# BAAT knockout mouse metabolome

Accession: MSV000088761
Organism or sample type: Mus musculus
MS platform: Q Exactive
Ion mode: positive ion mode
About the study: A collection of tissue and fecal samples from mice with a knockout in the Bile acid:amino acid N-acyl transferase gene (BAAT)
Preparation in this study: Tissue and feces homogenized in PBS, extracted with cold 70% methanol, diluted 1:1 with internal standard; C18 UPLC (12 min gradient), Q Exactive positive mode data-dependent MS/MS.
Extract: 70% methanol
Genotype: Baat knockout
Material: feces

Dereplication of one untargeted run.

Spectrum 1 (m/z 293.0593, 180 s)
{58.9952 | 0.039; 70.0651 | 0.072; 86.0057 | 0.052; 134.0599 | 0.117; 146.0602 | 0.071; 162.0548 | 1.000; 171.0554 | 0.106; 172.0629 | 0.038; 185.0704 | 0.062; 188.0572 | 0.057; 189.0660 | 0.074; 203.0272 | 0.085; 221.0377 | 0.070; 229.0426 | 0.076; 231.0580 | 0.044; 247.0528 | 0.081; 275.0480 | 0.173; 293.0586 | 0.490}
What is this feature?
Ion formula C13H13N2O4S+; adduct and structure open. Class: Carboxylic acids and derivatives. Estimated probability 0.95.
Chance of each structure for C13H12N2O4S [M+H]+: 0.10 O=C(O)C1CSC(C(O)c2c[nH]c3ccc(O)cc23)=N1 (in silico) | 0.90 other
Peaks: 293.0586 C13H13N2O4S+ (precursor) | 275.0480 C13H11N2O3S+ | 247.0528 C12H11N2O2S+ | 231.0580 C12H11N2OS+ | 229.0426 C12H9N2OS+ | 221.0377 C10H9N2O2S+ | 203.0272 C10H7N2OS+ | 189.0660 C10H9N2O2+ | 185.0704 C11H9N2O+ | 171.0554 C10H7N2O+ | 162.0548 C9H8NO2+ | 146.0602 C9H8NO+ | 134.0599 C8H8NO+ | 86.0057 C3H4NS+ | 70.0651 C4H8N+

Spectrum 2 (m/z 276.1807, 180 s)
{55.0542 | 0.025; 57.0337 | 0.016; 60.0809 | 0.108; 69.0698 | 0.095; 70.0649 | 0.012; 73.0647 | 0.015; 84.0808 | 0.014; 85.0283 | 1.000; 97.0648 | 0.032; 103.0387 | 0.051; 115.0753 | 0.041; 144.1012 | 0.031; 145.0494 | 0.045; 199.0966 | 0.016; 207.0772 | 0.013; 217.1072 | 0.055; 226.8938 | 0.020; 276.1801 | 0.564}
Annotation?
Lipid: CAR 6:0;O (C13H25NO5, [M+H]+).
Peaks: 276.1801 C13H26NO5+ (precursor) | 217.1072 C10H17O5+ | 145.0494 C6H9O4+ | 115.0753 C6H11O2+ | 103.0387 C4H7O3+ | 85.0283 C4H5O2+ | 69.0698 C5H9+ | 60.0809 C3H10N+

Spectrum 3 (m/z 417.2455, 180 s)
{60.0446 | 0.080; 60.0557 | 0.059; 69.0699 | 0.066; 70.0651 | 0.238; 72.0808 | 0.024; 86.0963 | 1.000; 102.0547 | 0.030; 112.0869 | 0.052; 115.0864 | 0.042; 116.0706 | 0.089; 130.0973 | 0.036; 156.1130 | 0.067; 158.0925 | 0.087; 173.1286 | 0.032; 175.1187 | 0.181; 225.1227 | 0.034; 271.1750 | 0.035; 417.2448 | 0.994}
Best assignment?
Likely formula C17H32N6O6 ([M+H]+, ion C17H33N6O6+). Class: Polypeptides. Estimated probability 1.00.
Peaks: 417.2448 C17H33N6O6+ (precursor) | 175.1187 C6H15N4O2+ | 158.0925 C6H12N3O2+ | 156.1130 C7H14N3O+ | 116.0706 C5H10NO2+ | 115.0864 C5H11N2O+ | 112.0869 C5H10N3+ | 86.0963 C5H12N+ | 70.0651 C4H8N+ | 69.0699 C5H9+ | 60.0446 C2H6NO+

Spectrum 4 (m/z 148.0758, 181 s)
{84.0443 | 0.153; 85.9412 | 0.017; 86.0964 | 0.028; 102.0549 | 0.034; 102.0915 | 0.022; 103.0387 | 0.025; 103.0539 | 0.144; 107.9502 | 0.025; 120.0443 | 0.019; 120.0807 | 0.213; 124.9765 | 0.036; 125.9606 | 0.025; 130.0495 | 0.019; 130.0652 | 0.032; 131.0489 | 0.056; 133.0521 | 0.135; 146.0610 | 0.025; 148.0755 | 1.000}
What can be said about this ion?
Likely formula C9H9NO ([M+H]+, ion C9H10NO+). Estimated probability 0.92.
Chance of each structure for C9H9NO [M+H]+: 0.11 3-methyl-2-oxindole, CC1C(O)=Nc2ccccc21 | 0.89 other
Peaks: 148.0755 C9H10NO+ (precursor) | 133.0521 C8H7NO+• | 131.0489 C9H7O+ | 130.0652 C9H8N+ | 120.0807 C8H10N+ | 120.0443 C7H6NO+ | 103.0539 C8H7+ | 84.0443 C4H6NO+

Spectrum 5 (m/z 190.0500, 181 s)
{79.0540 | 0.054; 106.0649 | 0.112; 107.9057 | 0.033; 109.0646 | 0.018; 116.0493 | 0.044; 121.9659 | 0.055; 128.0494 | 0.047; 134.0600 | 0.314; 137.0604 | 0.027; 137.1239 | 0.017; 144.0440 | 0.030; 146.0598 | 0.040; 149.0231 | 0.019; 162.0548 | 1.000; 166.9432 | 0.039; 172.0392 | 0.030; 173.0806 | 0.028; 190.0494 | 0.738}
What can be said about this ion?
Ion formula C10H8NO3+; adduct and structure open. Estimated probability 0.99.
Peaks: 190.0494 C10H8NO3+ (precursor) | 162.0548 C9H8NO2+ | 134.0600 C8H8NO+ | 128.0494 C9H6N+ | 116.0493 C8H6N+ | 106.0649 C7H8N+

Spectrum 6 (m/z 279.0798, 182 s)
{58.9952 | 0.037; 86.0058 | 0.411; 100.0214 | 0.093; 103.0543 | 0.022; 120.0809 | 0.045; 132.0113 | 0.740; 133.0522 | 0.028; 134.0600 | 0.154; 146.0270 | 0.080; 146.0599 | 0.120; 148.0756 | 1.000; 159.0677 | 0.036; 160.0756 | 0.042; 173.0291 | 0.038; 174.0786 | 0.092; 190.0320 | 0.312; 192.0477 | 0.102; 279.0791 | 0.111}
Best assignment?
Ion formula C13H15N2O3S+; adduct and structure open. Class: Carboxylic acids and derivatives. Estimated probability 0.96.
Peaks: 279.0791 C13H15N2O3S+ (precursor) | 192.0477 C10H10NOS+ | 190.0320 C10H8NOS+ | 160.0756 C10H10NO+ | 148.0756 C9H10NO+ | 146.0599 C9H8NO+ | 146.0270 C5H8NO2S+ | 134.0600 C8H8NO+ | 132.0113 C4H6NO2S+ | 120.0809 C8H10N+ | 100.0214 C4H6NS+ | 86.0058 C3H4NS+

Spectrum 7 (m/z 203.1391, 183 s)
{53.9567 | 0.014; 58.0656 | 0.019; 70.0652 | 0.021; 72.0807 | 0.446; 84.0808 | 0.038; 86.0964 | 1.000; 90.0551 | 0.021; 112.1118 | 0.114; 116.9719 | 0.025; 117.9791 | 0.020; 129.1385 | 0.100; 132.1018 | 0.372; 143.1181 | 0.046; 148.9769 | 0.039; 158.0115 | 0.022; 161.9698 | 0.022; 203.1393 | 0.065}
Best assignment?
Likely formula C9H18N2O3 ([M+H]+, ion C9H19N2O3+). Class: Carboxylic acids and derivatives. Estimated probability 0.98.
Chance of each structure for C9H18N2O3 [M+H]+: 0.09 Ala-Leu, CC(C)CC(NC(=O)C(C)N)C(=O)O | 0.09 Ala-Ile, CCC(C)C(NC(=O)C(C)N)C(=O)O | 0.82 other
Peaks: 203.1393 C9H19N2O3+ (precursor) | 143.1181 C7H15N2O+ | 132.1018 C6H14NO2+ | 129.1385 C7H17N2+ | 112.1118 C7H14N+ | 86.0964 C5H12N+ | 72.0807 C4H10N+

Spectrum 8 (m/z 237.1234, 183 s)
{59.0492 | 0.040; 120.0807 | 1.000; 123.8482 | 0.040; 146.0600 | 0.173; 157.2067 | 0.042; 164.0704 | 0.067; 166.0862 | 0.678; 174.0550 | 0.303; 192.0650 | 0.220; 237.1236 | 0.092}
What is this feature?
Ion formula C12H17N2O3+; adduct and structure open. Estimated probability 1.00.
Chance of each structure for C12H16N2O3 [M+H]+: 0.29 Ala-phe, CC(N)C(=O)NC(Cc1ccccc1)C(=O)O | 0.08 2-(ethylcarbamoylamino)-3-phenylpropanoic acid, CCNC(=O)NC(Cc1ccccc1)C(=O)O | 0.03 beta-Ala-Phe, NCCC(=O)NC(Cc1ccccc1)C(=O)O | 0.60 other
Peaks: 237.1236 C12H17N2O3+ (precursor) | 192.0650 C10H10NO3+ | 174.0550 C10H8NO2+ | 166.0862 C9H12NO2+ | 164.0704 C9H10NO2+ | 146.0600 C9H8NO+ | 120.0807 C8H10N+

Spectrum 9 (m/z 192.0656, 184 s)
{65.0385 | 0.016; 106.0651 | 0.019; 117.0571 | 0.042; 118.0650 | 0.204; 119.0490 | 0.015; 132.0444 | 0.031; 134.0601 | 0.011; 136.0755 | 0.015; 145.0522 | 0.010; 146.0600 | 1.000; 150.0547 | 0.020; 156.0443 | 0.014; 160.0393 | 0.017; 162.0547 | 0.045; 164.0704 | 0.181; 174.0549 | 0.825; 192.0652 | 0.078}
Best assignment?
Ion formula C10H10NO3+; adduct and structure open. Estimated probability 1.00.
Peaks: 192.0652 C10H10NO3+ (precursor) | 174.0549 C10H8NO2+ | 164.0704 C9H10NO2+ | 162.0547 C9H8NO2+ | 146.0600 C9H8NO+ | 118.0650 C8H8N+

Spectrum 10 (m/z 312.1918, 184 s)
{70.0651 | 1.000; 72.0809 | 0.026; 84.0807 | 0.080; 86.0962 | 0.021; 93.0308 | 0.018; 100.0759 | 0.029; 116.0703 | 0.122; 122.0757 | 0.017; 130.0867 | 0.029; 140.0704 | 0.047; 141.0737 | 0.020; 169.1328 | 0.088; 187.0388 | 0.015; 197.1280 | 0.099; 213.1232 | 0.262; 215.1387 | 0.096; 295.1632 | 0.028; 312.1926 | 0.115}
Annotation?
Likely formula C15H25N3O4 ([M+H]+, ion C15H26N3O4+). Estimated probability 0.98.
Chance of each structure for C15H25N3O4 [M+H]+: 0.16 NCCCCC(=O)N1CCCC1C(=O)N1CCCC1C(=O)O (in silico) | 0.08 Val-pro-pro, CC(C)C(N)C(=O)N1CCCC1C(=O)N1CCCC1C(=O)O | 0.76 other
Peaks: 312.1926 C15H26N3O4+ (precursor) | 215.1387 C10H19N2O3+ | 213.1232 C10H17N2O3+ | 197.1280 C10H17N2O2+ | 169.1328 C9H17N2O+ | 140.0704 C7H10NO2+ | 116.0703 C5H10NO2+ | 84.0807 C5H10N+ | 70.0651 C4H8N+

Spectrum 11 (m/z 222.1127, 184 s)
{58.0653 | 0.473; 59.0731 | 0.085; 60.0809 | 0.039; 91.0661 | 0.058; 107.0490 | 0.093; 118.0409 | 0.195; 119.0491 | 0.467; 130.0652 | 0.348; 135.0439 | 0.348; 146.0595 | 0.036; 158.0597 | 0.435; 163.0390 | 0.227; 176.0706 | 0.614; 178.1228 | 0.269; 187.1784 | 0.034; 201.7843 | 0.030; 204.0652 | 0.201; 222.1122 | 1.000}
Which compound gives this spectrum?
Ion formula C12H16NO3+; adduct and structure open. Estimated probability 1.00.
Peaks: 222.1122 C12H16NO3+ (precursor) | 178.1228 C11H16NO+ | 176.0706 C10H10NO2+ | 163.0390 C9H7O3+ | 158.0597 C10H8NO+ | 146.0595 C9H8NO+ | 135.0439 C8H7O2+ | 130.0652 C9H8N+ | 119.0491 C8H7O+ | 118.0409 C8H6O+• | 107.0490 C7H7O+ | 60.0809 C3H10N+ | 58.0653 C3H8N+

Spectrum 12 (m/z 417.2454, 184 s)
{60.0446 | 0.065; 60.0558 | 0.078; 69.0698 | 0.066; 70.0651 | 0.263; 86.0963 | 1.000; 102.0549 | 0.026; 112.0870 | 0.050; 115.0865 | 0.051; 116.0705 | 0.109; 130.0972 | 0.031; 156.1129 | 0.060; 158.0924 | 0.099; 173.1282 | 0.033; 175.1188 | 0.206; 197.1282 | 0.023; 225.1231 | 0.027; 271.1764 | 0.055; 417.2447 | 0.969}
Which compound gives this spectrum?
Likely formula C17H32N6O6 ([M+H]+, ion C17H33N6O6+). Class: Polypeptides. Estimated probability 1.00.
Peaks: 417.2447 C17H33N6O6+ (precursor) | 271.1764 C12H23N4O3+ | 175.1188 C6H15N4O2+ | 158.0924 C6H12N3O2+ | 156.1129 C7H14N3O+ | 116.0705 C5H10NO2+ | 115.0865 C5H11N2O+ | 112.0870 C5H10N3+ | 86.0963 C5H12N+ | 70.0651 C4H8N+ | 69.0698 C5H9+ | 60.0446 C2H6NO+

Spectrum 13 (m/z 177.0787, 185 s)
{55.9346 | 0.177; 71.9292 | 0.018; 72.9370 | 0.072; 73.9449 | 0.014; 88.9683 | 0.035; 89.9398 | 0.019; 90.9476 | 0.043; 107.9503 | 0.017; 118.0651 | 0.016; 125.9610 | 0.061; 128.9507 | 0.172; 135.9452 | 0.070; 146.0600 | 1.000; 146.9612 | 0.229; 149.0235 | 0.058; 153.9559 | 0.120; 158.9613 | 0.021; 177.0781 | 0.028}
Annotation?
Not annotated.

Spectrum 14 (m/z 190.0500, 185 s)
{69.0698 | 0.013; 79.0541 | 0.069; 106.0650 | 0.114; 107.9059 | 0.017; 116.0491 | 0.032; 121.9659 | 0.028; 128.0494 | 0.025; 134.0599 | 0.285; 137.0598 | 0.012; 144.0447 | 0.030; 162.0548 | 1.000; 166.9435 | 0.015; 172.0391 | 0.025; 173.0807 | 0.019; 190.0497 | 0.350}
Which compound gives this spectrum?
Ion formula C10H8NO3+; adduct and structure open. Estimated probability 0.99.
Peaks: 190.0497 C10H8NO3+ (precursor) | 162.0548 C9H8NO2+ | 134.0599 C8H8NO+ | 106.0650 C7H8N+

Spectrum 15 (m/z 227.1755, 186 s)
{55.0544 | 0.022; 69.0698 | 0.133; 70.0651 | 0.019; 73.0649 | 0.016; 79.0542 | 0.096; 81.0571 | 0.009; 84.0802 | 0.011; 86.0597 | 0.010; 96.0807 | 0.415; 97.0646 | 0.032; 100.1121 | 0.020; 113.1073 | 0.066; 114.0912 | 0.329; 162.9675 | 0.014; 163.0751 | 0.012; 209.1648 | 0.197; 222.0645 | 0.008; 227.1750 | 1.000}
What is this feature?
Ion formula C12H23N2O2+; adduct and structure open. Estimated probability 0.99.
Peaks: 227.1750 C12H23N2O2+ (precursor) | 209.1648 C12H21N2O+ | 114.0912 C6H12NO+ | 113.1073 C6H13N2+ | 100.1121 C6H14N+ | 97.0646 C6H9O+ | 96.0807 C6H10N+ | 79.0542 C6H7+ | 70.0651 C4H8N+ | 69.0698 C5H9+ | 55.0544 C4H7+

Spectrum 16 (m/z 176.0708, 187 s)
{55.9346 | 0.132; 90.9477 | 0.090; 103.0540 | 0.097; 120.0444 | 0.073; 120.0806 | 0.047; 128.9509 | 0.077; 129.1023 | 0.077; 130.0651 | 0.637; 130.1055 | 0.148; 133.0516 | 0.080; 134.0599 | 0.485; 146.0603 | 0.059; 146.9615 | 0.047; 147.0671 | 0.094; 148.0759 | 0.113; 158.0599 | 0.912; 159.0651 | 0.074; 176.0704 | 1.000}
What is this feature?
Ion formula C10H10NO2+; adduct and structure open. Estimated probability 1.00.
Peaks: 176.0704 C10H10NO2+ (precursor) | 158.0599 C10H8NO+ | 148.0759 C9H10NO+ | 147.0671 C9H9NO+• | 146.0603 C9H8NO+ | 134.0599 C8H8NO+ | 130.0651 C9H8N+ | 120.0806 C8H10N+ | 120.0444 C7H6NO+ | 103.0540 C8H7+

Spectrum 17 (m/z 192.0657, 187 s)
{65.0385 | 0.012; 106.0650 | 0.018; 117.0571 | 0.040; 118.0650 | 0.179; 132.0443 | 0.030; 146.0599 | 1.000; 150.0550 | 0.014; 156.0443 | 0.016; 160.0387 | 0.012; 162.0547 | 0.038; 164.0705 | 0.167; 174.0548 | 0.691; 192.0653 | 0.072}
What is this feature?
Ion formula C10H10NO3+; adduct and structure open. Possibly formed in the source. Estimated probability 1.00.
Peaks: 192.0653 C10H10NO3+ (precursor) | 174.0548 C10H8NO2+ | 164.0705 C9H10NO2+ | 146.0599 C9H8NO+ | 118.0650 C8H8N+

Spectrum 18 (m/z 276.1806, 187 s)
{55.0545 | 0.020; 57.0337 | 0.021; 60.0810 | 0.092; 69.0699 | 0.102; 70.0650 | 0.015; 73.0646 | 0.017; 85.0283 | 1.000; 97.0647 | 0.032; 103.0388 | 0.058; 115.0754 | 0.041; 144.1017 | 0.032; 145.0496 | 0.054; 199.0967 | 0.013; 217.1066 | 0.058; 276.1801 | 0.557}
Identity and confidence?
[M+H]+ of CAR 6:0;O, C13H25NO5 (rule-based lipid annotation).
Peaks: 276.1801 C13H26NO5+ (precursor) | 217.1066 C10H17O5+ | 145.0496 C6H9O4+ | 115.0754 C6H11O2+ | 103.0388 C4H7O3+ | 85.0283 C4H5O2+ | 69.0699 C5H9+ | 60.0810 C3H10N+

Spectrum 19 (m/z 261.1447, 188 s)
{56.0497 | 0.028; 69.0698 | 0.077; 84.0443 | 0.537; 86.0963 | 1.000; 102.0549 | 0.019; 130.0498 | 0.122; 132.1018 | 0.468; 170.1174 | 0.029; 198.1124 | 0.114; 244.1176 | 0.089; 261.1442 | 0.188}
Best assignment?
Putatively gamma-Glutamylleucine (C11H20N2O5, [M+H]+): CC(C)CC(NC(=O)CCC(N)C(=O)O)C(=O)O Isomers are not excluded. Class: Organic acids and derivatives / Carboxylic acids and derivatives.
Peaks: 261.1442 C11H21N2O5+ (precursor) | 244.1176 C11H18NO5+ | 198.1124 C10H16NO3+ | 170.1174 C9H16NO2+ | 132.1018 C6H14NO2+ | 130.0498 C5H8NO3+ | 102.0549 C4H8NO2+ | 86.0963 C5H12N+ | 84.0443 C4H6NO+ | 56.0497 C3H6N+

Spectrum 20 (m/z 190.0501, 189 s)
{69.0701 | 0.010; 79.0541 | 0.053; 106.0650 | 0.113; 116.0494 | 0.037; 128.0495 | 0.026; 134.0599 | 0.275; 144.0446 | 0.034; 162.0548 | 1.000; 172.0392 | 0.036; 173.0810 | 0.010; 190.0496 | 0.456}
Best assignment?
Ion formula C10H8NO3+; adduct and structure open. Estimated probability 0.99.
Peaks: 190.0496 C10H8NO3+ (precursor) | 162.0548 C9H8NO2+ | 134.0599 C8H8NO+ | 106.0650 C7H8N+

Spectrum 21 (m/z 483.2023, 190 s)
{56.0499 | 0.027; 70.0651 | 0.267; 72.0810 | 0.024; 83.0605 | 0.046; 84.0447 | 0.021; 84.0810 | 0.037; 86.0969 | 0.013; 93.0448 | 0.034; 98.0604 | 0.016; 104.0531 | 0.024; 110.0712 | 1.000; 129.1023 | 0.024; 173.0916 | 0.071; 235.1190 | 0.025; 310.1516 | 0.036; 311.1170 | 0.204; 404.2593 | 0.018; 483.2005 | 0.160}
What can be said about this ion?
Likely formula C20H30N6O6S ([M+H]+, ion C20H31N6O6S+). Class: Carboxylic acids and derivatives. Estimated probability 0.97.
Chance of each structure for C20H30N6O6S [M+H]+: 0.23 CSCCC(NC(C)=O)C(=O)NC(Cc1cnc[nH]1)C(=O)N1CCCC1C(=O)NCC(=O)O (in silico) | 0.77 other
Peaks: 483.2005 C20H31N6O6S+ (precursor) | 311.1170 C13H19N4O3S+ | 173.0916 C7H13N2O3+ | 110.0712 C5H8N3+ | 83.0605 C4H7N2+ | 70.0651 C4H8N+

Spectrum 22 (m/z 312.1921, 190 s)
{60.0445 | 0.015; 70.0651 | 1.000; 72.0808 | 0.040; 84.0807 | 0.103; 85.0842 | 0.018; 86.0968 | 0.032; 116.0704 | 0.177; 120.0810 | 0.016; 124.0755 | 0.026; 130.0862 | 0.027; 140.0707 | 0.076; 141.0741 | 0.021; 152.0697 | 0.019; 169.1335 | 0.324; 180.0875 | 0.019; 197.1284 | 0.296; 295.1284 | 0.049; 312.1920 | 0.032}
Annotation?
Likely formula C15H25N3O4 ([M+H]+, ion C15H26N3O4+). Estimated probability 0.96.
Chance of each structure for C15H25N3O4 [M+H]+: 0.30 Pro-Val-Pro, CC(C)C(NC(=O)C1CCCN1)C(=O)N1CCCC1C(=O)O | 0.12 Val-pro-pro, CC(C)C(N)C(=O)N1CCCC1C(=O)N1CCCC1C(=O)O | 0.58 other
Peaks: 312.1920 C15H26N3O4+ (precursor) | 197.1284 C10H17N2O2+ | 169.1335 C9H17N2O+ | 140.0707 C7H10NO2+ | 116.0704 C5H10NO2+ | 84.0807 C5H10N+ | 72.0808 C4H10N+ | 70.0651 C4H8N+

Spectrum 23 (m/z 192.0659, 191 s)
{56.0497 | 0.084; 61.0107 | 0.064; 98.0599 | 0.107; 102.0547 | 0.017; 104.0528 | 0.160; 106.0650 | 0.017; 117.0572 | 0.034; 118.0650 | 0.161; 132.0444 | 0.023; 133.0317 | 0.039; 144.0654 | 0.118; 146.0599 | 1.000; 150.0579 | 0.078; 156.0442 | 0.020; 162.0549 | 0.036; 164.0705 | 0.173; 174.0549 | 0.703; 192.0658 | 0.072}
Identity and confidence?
Ion formula C10H10NO3+; adduct and structure open. Possibly formed in the source. Estimated probability 1.00.
Peaks: 192.0658 C10H10NO3+ (precursor) | 174.0549 C10H8NO2+ | 164.0705 C9H10NO2+ | 146.0599 C9H8NO+ | 118.0650 C8H8N+ | 56.0497 C3H6N+

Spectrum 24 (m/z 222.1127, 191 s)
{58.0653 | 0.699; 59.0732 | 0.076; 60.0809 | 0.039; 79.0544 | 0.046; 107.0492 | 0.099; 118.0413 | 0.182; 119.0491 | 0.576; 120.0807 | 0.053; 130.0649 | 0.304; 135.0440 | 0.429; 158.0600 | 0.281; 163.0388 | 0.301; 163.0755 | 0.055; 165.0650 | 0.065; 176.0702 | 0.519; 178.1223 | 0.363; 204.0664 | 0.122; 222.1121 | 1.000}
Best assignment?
Ion formula C12H16NO3+; adduct and structure open. Estimated probability 1.00.
Peaks: 222.1121 C12H16NO3+ (precursor) | 178.1223 C11H16NO+ | 176.0702 C10H10NO2+ | 163.0755 C10H11O2+ | 163.0388 C9H7O3+ | 158.0600 C10H8NO+ | 135.0440 C8H7O2+ | 130.0649 C9H8N+ | 120.0807 C8H10N+ | 119.0491 C8H7O+ | 118.0413 C8H6O+• | 107.0492 C7H7O+ | 79.0544 C6H7+ | 60.0809 C3H10N+ | 58.0653 C3H8N+

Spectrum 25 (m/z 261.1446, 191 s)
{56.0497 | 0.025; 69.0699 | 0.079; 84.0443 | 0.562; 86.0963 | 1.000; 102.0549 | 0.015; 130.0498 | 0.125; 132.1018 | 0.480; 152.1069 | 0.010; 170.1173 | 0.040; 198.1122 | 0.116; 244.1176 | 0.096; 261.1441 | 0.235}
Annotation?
Putatively gamma-Glutamylleucine (C11H20N2O5, [M+H]+): CC(C)CC(NC(=O)CCC(N)C(=O)O)C(=O)O Isomers are not excluded.
Peaks: 261.1441 C11H21N2O5+ (precursor) | 244.1176 C11H18NO5+ | 198.1122 C10H16NO3+ | 170.1173 C9H16NO2+ | 152.1069 C9H14NO+ | 132.1018 C6H14NO2+ | 130.0498 C5H8NO3+ | 102.0549 C4H8NO2+ | 86.0963 C5H12N+ | 84.0443 C4H6NO+ | 56.0497 C3H6N+

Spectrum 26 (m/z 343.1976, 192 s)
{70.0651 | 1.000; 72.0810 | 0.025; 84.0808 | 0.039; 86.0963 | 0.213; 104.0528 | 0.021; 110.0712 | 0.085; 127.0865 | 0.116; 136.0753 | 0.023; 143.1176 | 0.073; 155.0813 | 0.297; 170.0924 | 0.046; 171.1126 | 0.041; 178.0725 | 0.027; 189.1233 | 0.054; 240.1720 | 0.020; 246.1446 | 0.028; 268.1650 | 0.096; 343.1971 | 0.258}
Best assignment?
Likely formula C15H26N4O5 ([M+H]+, ion C15H27N4O5+). Class: Polypeptides. Estimated probability 0.96.
Peaks: 343.1971 C15H27N4O5+ (precursor) | 268.1650 C13H22N3O3+ | 189.1233 C8H17N2O3+ | 171.1126 C8H15N2O2+ | 170.0924 C7H12N3O2+ | 155.0813 C7H11N2O2+ | 143.1176 C7H15N2O+ | 127.0865 C6H11N2O+ | 110.0712 C5H8N3+ | 86.0963 C5H12N+ | 70.0651 C4H8N+

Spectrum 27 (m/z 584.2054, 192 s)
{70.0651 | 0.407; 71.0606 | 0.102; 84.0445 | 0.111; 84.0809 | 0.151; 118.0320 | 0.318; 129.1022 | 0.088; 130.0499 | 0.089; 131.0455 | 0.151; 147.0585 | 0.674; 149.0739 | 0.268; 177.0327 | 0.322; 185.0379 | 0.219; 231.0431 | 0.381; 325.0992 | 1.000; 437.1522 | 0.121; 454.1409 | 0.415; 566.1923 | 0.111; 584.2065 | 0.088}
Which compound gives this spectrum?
Likely formula C21H37N5O10S2 ([M+H]+, ion C21H38N5O10S2+). Estimated probability 0.94.
Chance of each structure for C21H37N5O10S2 [M+H]+: 0.23 CC(C)(CO)C(O)C(=O)NCCC(=O)NCCSSCC(NC(=O)CCC(N)C(=O)O)C(=O)NCC(=O)O (in silico) | 0.77 other
Peaks: 584.2065 C21H38N5O10S2+ (precursor) | 566.1923 C21H36N5O9S2+ | 454.1409 C15H28N5O7S2+ | 149.0739 C5H13N2OS+ | 147.0585 C5H11N2OS+ | 131.0455 C4H7N2O3+ | 130.0499 C5H8NO3+ | 129.1022 C6H13N2O+ | 118.0320 C4H8NOS+ | 84.0809 C5H10N+ | 84.0445 C4H6NO+ | 71.0606 C3H7N2+ | 70.0651 C4H8N+

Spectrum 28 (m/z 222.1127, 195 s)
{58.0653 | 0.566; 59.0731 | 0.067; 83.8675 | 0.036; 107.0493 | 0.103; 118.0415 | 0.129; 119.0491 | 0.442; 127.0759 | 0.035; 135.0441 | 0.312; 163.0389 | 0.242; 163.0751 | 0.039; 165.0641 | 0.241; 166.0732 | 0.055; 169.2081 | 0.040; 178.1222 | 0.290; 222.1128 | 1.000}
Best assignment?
Ion formula C12H16NO3+; adduct and structure open. Estimated probability 1.00.
Peaks: 222.1128 C12H16NO3+ (precursor) | 178.1222 C11H16NO+ | 163.0751 C10H11O2+ | 163.0389 C9H7O3+ | 135.0441 C8H7O2+ | 127.0759 C7H11O2+ | 119.0491 C8H7O+ | 118.0415 C8H6O+• | 107.0493 C7H7O+ | 58.0653 C3H8N+

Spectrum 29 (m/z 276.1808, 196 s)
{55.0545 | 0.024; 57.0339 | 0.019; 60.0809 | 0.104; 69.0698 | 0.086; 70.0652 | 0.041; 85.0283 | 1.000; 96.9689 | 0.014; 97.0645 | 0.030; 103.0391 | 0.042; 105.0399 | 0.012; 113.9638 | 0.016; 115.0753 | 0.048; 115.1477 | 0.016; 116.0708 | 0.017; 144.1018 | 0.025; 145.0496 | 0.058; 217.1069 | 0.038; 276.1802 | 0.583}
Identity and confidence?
[M+H]+ of CAR 6:0;O, C13H25NO5 (rule-based lipid annotation).
Peaks: 276.1802 C13H26NO5+ (precursor) | 145.0496 C6H9O4+ | 115.0753 C6H11O2+ | 103.0391 C4H7O3+ | 85.0283 C4H5O2+ | 70.0652 C4H8N+ | 69.0698 C5H9+ | 60.0809 C3H10N+
